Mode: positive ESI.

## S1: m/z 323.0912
[133.029 5] (C8H5O2+) | [135.044 12] (C8H7O2+)
[137.024 96] (C7H5O3+) | [151.039 21] (C8H7O3+)
[173.060 3] | [185.060 5] (C12H9O2+)
[186.068 47] (C12H10O2+•) | [201.055 7] (C12H9O3+)
[235.075 26] (C16H11O2+ (C3H4O3 lost)) | [237.092 3]
[247.075 6] (C17H11O2+ (C2H4O3 lost)) | [263.071 25] (C17H11O3+ (C2H4O2 lost))
[265.086 32] (C17H13O3+ (C2H2O2 lost)) | [275.071 7] (C18H11O3+ (CH4O2 lost))
[278.058 35] (C17H10O4+•) | [293.081 100] (C18H13O4+ (CH2O lost))
[305.081 11] (C19H13O4+ (H2O lost)) | [308.067 5]
[323.092 61] (C19H15O5+ precursor)
What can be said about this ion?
The ion is C19H15O5+. Retention 262 s.
Possible structures for C19H14O5 [M+H]+ (probability): 9% Cc1c(-c2ccc3cc4c(cc3c2O)OCO4)ccc2c1OCO2; 7% Cc1cc(-c2cc3c(cc2O)OCO3)c2cc3c(cc2c1)OCO3 (in silico); 84% other

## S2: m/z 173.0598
[115.055 68] (C9H7+ (C2H2O2 lost)) | [117.070 4] (C9H9+ (C2O2 lost))
[143.049 65] (C10H7O+ (CH2O lost)) | [161.060 6]
[173.060 100] (C11H9O2+ precursor)
What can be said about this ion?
The ion is C11H9O2+. Retention 262 s.

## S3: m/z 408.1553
[95.086 4] | [206.084 3]
[263.082 100] (C16H11N2O2+) | [281.092 56] (C16H13N2O3+)
[294.904 3] | [309.087 79] (C17H13N2O4+ (C5H9NO lost))
[355.261 4] | [362.149 16]
[390.145 4] | [408.155 49] (C22H22N3O5+ precursor)
What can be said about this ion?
C22H22N3O5+; most likely C22H21N3O5 as [M+H]+. No structure assigned. Retention 253 s.
Possible structures for C22H21N3O5 [M+H]+ (probability): 23% CC(C)C(NC(=O)c1cc2c([nH]c3ccccc32)c(-c2ccc(CO)o2)n1)C(=O)O (in silico); 77% other

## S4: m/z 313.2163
[67.055 9] (C5H7+) | [71.086 5] (C5H11+)
[75.077 4] | [81.071 22] (C6H9+)
[95.086 32] (C7H11+) | [99.081 4] (C6H11O+)
[105.070 5] (C8H9+) | [107.050 13] (C7H7O+)
[107.087 6] (C8H11+) | [119.087 5]
[133.101 8] (C10H13+) | [149.060 7] (C9H9O2+)
[163.076 5] (C10H11O2+) | [193.123 14] (C12H17O2+)
[217.122 34] (C14H17O2+ (C7H12 lost)) | [219.138 16] (C14H19O2+ (C7H10 lost))
[226.047 6] | [231.140 11] (C15H19O2+ (C6H10 lost))
[233.154 15] (C15H21O2+ (C6H8 lost)) | [241.256 5]
[257.154 14] (C17H21O2+ (C4H8 lost)) | [271.169 12]
[313.216 100] (C21H29O2+ precursor)
Best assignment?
The ion is C21H29O2+. Retention 256 s.

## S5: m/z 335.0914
[135.044 12] (C8H7O2+) | [151.039 4]
[173.060 11] (C11H9O2+) | [175.039 4] (C10H7O3+)
[185.060 18] (C12H9O2+) | [191.086 5] (C15H11+)
[203.085 3] | [219.081 21] (C16H11O+)
[235.076 7] (C16H11O2+) | [237.091 7] (C16H13O2+ (C4H2O3 lost))
[247.076 36] (C17H11O2+ (C3H4O3 lost)) | [249.092 9] (C17H13O2+ (C3H2O3 lost))
[259.075 11] (C18H11O2+ (C2H4O3 lost)) | [262.062 8]
[263.071 8] (C17H11O3+ (C3H4O2 lost)) | [275.070 17] (C18H11O3+ (C2H4O2 lost))
[277.086 55] (C18H13O3+ (C2H2O2 lost)) | [282.052 9]
[287.070 5] | [289.086 3]
[290.058 6] | [305.081 95] (C19H13O4+ (CH2O lost))
[307.097 4] (C19H15O4+ (CO lost)) | [317.081 3]
[320.068 8] | [335.092 100] (C20H15O5+ precursor)
Which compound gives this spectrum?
The ion is C20H15O5+. Retention 262 s.
Possible structures (probability): 18% 4-Hydroxysesamin, OC1OC(c2ccc3c(c2)OCO3)C2COC(c3ccc4c(c3)OCO4)C12 as [M+H-2H2O]+; 6% c1cc2c(cc1C1OCC3=C1COC3c1ccc3c(c1)OCO3)OCO2 as [M+H-H2O]+; 4% OC1OCC(=Cc2ccc3c(c2)OCO3)C1=Cc1ccc2c(c1)OCO2 as [M+H-H2O]+ (in silico); 72% other

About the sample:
Species: Homo sapiens
Acquired on: Q Exactive
Method: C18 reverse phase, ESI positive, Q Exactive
Extract: methanol-water (1:1)
Clinical group: rheumatoid arthritis
Time: visit T2
Treatment: anti-inflammatory diet
Material: feces
Title: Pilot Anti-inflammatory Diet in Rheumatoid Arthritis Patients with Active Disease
Keywords: rheumatoid arthritis, diet
